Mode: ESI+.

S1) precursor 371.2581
STRONG [20-100%] | 145.1012 [C11H13+]; 147.1168 [C11H15+]; 325.2524 [C23H33O+ loss of CH2O2]; 371.2578 [C24H35O3+ precursor]
WEAK [0-20%] | 159.1171 [C12H15+]; 161.1327 [C12H17+]; 165.1272 [C11H17O+]; 199.1481 [C15H19+]; 211.1481 [C16H19+]; 213.1635 [C16H21+]; 307.2418 [C23H31+ loss of CH2O2 + H2O]; 326.2562; 335.2365 [C24H31O+ loss of 2 H2O]; 353.2477 [C24H33O2+ loss of H2O]
Annotation: Ion formula C24H35O3+; adduct and structure open. Class: Steroids and steroid derivatives. (p = 1.00). Retention 5.5 min.

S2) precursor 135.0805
STRONG [20-100%] | 135.0805 [C9H11O+ precursor]
WEAK [0-20%] | 65.0392 [C5H5+ loss of C4H6O]; 67.0549 [C5H7+ loss of C4H4O]; 79.0548 [C6H7+ loss of C3H4O]; 91.0547 [C7H7+ loss of C2H4O]; 93.0704 [C7H9+ loss of C2H2O]; 95.0497; 105.0702 [C8H9+ loss of CH2O]; 107.0495; 107.0858 [C8H11+ loss of CO]; 108.0891; 109.0651 [C7H9O+ loss of C2H2]; 115.0544; 119.0606
Annotation: Ion formula C9H11O+; adduct and structure open. (p = 1.00). Retention 5.5 min.

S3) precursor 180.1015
STRONG [20-100%] | 180.1019 [C10H14NO2+ precursor]
WEAK [0-20%] | 56.9656; 67.0548 [C5H7+]; 97.9915; 110.0966 [C7H12N+ loss of C3H2O2]; 116.0025; 120.0811 [C8H10N+ loss of C2H4O2]; 121.0889 [C8H11N+•]; 121.1014 [C9H13+ loss of CHNO2]; 134.0124; 137.0599 [C8H9O2+ loss of C2H5N]; 138.0914 [C8H12NO+ loss of C2H2O]; 140.0680; 162.0915 [C10H12NO+ loss of H2O]
Annotation: Ion formula C10H14NO2+; adduct and structure open. (p = 0.99). Retention 4.7 min.

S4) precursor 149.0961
STRONG [20-100%] | 93.0704 [C7H9+ loss of C3H4O]; 121.1016 [C9H13+ loss of CO]; 149.0961 [C10H13O+ precursor]
WEAK [0-20%] | 67.0549 [C5H7+ loss of C5H6O]; 79.0548 [C6H7+ loss of C4H6O]; 81.0704 [C6H9+ loss of C4H4O]; 91.0546 [C7H7+ loss of C3H6O]; 105.0702 [C8H9+ loss of C2H4O]; 107.0858 [C8H11+ loss of C2H2O]; 121.0285; 122.0197; 126.9715; 133.0658 [C9H9O+ loss of CH4]; 144.9822
Annotation: Ion formula C10H13O+; adduct and structure open. (p = 1.00). Retention 5.6 min.

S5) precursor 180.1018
STRONG [20-100%] | 180.1019 [C10H14NO2+ precursor]
WEAK [0-20%] | 56.9655; 107.0732; 110.0966 [C7H12N+ loss of C3H2O2]; 120.0810 [C8H10N+ loss of C2H4O2]; 121.0889 [C8H11N+•]; 134.0965 [C9H12N+ loss of CH2O2]; 136.1121 [C9H14N+ loss of CO2]; 138.0913 [C8H12NO+ loss of C2H2O]; 139.0949; 162.0912 [C10H12NO+ loss of H2O]
Annotation: Ion formula C10H14NO2+; adduct and structure open. (p = 0.99). Retention 3.7 min.

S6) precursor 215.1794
STRONG [20-100%] | 215.1794 [C16H23+ precursor]
WEAK [0-20%] | 81.0705 [C6H9+]; 93.0704 [C7H9+]; 95.0861 [C7H11+]; 105.0704 [C8H9+]; 107.0858 [C8H11+]; 109.1014 [C8H13+]; 119.0859 [C9H11+ loss of C7H12]; 121.1015 [C9H13+ loss of C7H10]; 131.0858 [C10H11+ loss of C6H12]; 133.1012 [C10H13+ loss of C6H10]; 145.1010 [C11H13+ loss of C5H10]; 159.1169 [C12H15+ loss of C4H8]; 173.1324 [C13H17+ loss of C3H6]
Annotation: Ion formula C16H23+; adduct and structure open. (p = 1.00). Retention 5.7 min.

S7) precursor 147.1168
STRONG [20-100%] | 91.0548 [C7H7+ loss of C4H8]; 105.0703 [C8H9+ loss of C3H6]; 119.0857 [C9H11+ loss of C2H4]; 147.1168 [C11H15+ precursor]
WEAK [0-20%] | 55.0551 [C4H7+ loss of C7H8]; 67.0549 [C5H7+ loss of C6H8]; 69.0706 [C5H9+ loss of C6H6]; 79.0550 [C6H7+ loss of C5H8]; 81.0705 [C6H9+ loss of C5H6]; 93.0704 [C7H9+ loss of C4H6]; 106.0736; 123.9645; 124.0150; 145.1010
Annotation: Ion formula C11H15+; adduct and structure open. (p = 1.00). Retention 5.7 min.

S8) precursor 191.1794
STRONG [20-100%] | 95.0859 [C7H11+ loss of C7H12]; 107.0859 [C8H11+ loss of C6H12]; 109.1014 [C8H13+ loss of C6H10]; 121.1013 [C9H13+ loss of C5H10]; 135.1171 [C10H15+ loss of C4H8]; 191.1794 [C14H23+ precursor]
WEAK [0-20%] | 66.9585; 69.0706 [C5H9+]; 83.0862 [C6H11+]; 90.0258; 91.8991; 93.0702 [C7H9+ loss of C7H14]; 120.0819; 149.1326 [C11H17+ loss of C3H6]
Annotation: Formula only (level 4): ion C14H23+; adduct uncertain. Retention 7.7 min.

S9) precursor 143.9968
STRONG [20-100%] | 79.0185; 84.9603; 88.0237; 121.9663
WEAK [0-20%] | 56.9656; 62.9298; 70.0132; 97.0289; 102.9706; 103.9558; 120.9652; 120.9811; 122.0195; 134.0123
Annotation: Not annotated. Retention 7.2 min.

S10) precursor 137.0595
STRONG [20-100%] | 55.9352; 81.0705 [C6H9+ loss of C2O2]; 109.0651 [C7H9O+ loss of CO]; 128.9510; 137.0599 [C8H9O2+ precursor]
WEAK [0-20%] | 67.0550 [C5H7+ loss of C3H2O2]; 69.0341 [C4H5O+ loss of C4H4O]; 73.0301; 79.0550 [C6H7+ loss of C2H2O2]; 95.0860; 111.9684; 114.9723; 132.9592
Annotation: Ion formula C8H9O2+; adduct and structure open. (p = 1.00). Retention 7.9 min.

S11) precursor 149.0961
STRONG [20-100%] | 93.0704 [C7H9+ loss of C3H4O]; 121.1012 [C9H13+ loss of CO]; 149.0960 [C10H13O+ precursor]
WEAK [0-20%] | 67.9357; 79.0548 [C6H7+ loss of C4H6O]; 81.0705 [C6H9+ loss of C4H4O]; 91.0548 [C7H7+ loss of C3H6O]; 105.0700 [C8H9+ loss of C2H4O]; 107.0860 [C8H11+ loss of C2H2O]; 121.0286; 121.0655 [C8H9O+ loss of C2H4]; 123.0809 [C8H11O+ loss of C2H2]; 126.9723; 144.9823
Annotation: Ion formula C10H13O+; adduct and structure open. (p = 1.00). Retention 6.2 min.

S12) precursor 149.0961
STRONG [20-100%] | 149.0961 [C10H13O+ precursor]
WEAK [0-20%] | 53.9901; 67.9354; 79.0547 [C6H7+ loss of C4H6O]; 93.0703 [C7H9+ loss of C3H4O]; 96.9233; 105.0701 [C8H9+ loss of C2H4O]; 107.0855 [C8H11+ loss of C2H2O]; 121.0287; 121.1012 [C9H13+ loss of CO]; 123.0799 [C8H11O+ loss of C2H2]; 126.9721; 140.9514; 144.9825
Annotation: Ion formula C10H13O+; adduct and structure open. (p = 1.00). Retention 7.3 min.

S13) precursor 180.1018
STRONG [20-100%] | 180.1020 [C10H14NO2+ precursor]
WEAK [0-20%] | 56.9656; 105.0704 [C8H9+ loss of C2H5NO2]; 110.0968 [C7H12N+ loss of C3H2O2]; 120.0808 [C8H10N+ loss of C2H4O2]; 121.0892 [C8H11N+•]; 121.1017 [C9H13+ loss of CHNO2]; 133.1011; 134.0964 [C9H12N+ loss of CH2O2]; 136.1121 [C9H14N+ loss of CO2]; 137.0595 [C8H9O2+ loss of C2H5N]; 138.0915 [C8H12NO+ loss of C2H2O]; 140.0683; 162.0911 [C10H12NO+ loss of H2O]
Annotation: Ion formula C10H14NO2+; adduct and structure open. (p = 0.99). Retention 4.2 min.

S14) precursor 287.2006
STRONG [20-100%] | 135.0804 [C9H11O+]; 241.1955 [C18H25+ loss of CH2O2]; 287.2002 [C19H27O2+ precursor]
WEAK [0-20%] | 91.0548 [C7H7+]; 95.0863 [C7H11+]; 107.0859 [C8H11+]; 121.1017 [C9H13+]; 147.0807 [C10H11O+]; 149.0955 [C10H13O+]; 149.1322 [C11H17+]; 171.1175 [C13H15+]; 185.1321 [C14H17+]; 209.1321 [C16H17+ loss of C3H10O2]; 269.1893
Annotation: Ion formula C19H27O2+; adduct and structure open. (p = 0.99). Retention 5.3 min.
Candidates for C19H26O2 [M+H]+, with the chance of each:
  C=C1C2=CCC(C)C1(C)CCC(C)=CCCC1OC1C2=O (15%)
  C=C(C)C1CCC(C)=CCCC(C)=CC(O)CC#CC1=O (7%)
  CC(C)C1=C2C(CC1)CCC1(C)C(=O)CC(C=O)=CCC21 (4%)
  other (74%)

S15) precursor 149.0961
STRONG [20-100%] | 93.0704 [C7H9+ loss of C3H4O]; 121.1014 [C9H13+ loss of CO]; 149.0961 [C10H13O+ precursor]
WEAK [0-20%] | 65.0395 [C5H5+ loss of C5H8O]; 67.9356; 79.0547 [C6H7+ loss of C4H6O]; 81.0701 [C6H9+ loss of C4H4O]; 91.0546 [C7H7+ loss of C3H6O]; 105.0702 [C8H9+ loss of C2H4O]; 107.0860 [C8H11+ loss of C2H2O]; 121.0287; 126.9720; 140.9513; 144.9825
Annotation: Ion formula C10H13O+; adduct and structure open. (p = 1.00). Retention 6.8 min.

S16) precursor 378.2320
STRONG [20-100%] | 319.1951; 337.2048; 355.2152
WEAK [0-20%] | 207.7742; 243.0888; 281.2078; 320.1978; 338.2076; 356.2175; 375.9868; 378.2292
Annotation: Unknown. Retention 6.5 min.

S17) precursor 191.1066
STRONG [20-100%] | 191.1065 [C12H15O2+ precursor]
WEAK [0-20%] | 91.8983; 95.0862 [C7H11+ loss of C5H4O2]; 107.0853 [C8H11+ loss of C4H4O2]; 121.0651 [C8H9O+ loss of C4H6O]; 121.1015 [C9H13+ loss of C3H2O2]; 124.9778; 135.0813 [C9H11O+ loss of C3H4O]; 135.1169 [C10H15+ loss of C2O2]; 145.1005 [C11H13+ loss of CH2O2]; 149.1320; 163.0758 [C10H11O2+ loss of C2H4]; 163.1111 [C11H15O+ loss of CO]; 179.8611
Annotation: Ion formula C12H15O2+; adduct and structure open. (p = 1.00). Retention 7.1 min.

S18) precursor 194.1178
STRONG [20-100%] | 135.0441 [C8H7O2+ loss of C3H9N]; 194.1176 [C11H16NO2+ precursor]
WEAK [0-20%] | 58.0659 [C3H8N+]; 81.0703 [C6H9+]; 93.0699; 95.0858; 107.0494 [C7H7O+ loss of C4H9NO]; 133.1011; 135.1168 [C10H15+ loss of CHNO2]; 136.0466; 147.1163; 155.8809
Annotation: Ion formula C11H16NO2+; adduct and structure open. (p = 1.00). Retention 5.9 min.
Candidates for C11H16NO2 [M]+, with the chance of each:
  (4-carboxyphenyl)methyl-trimethylazanium, C[N+](C)(C)Cc1ccc(C(=O)O)cc1 (30%)
  other (70%)

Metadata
Organism: Rattus norvegicus
Mass spectrometer: Q Exactive
This injection: material: feces; method: C18 reverse phase, positive mode, Q Exactive; extract: methanol-water methanol-water (1:1); treatment: control diet; strain: Sprague Dawley; latitude and longitude as deposited: 42.06 N, 87.67 W; time: time point 2
Data set: ONR Primary - Stool and Plasma
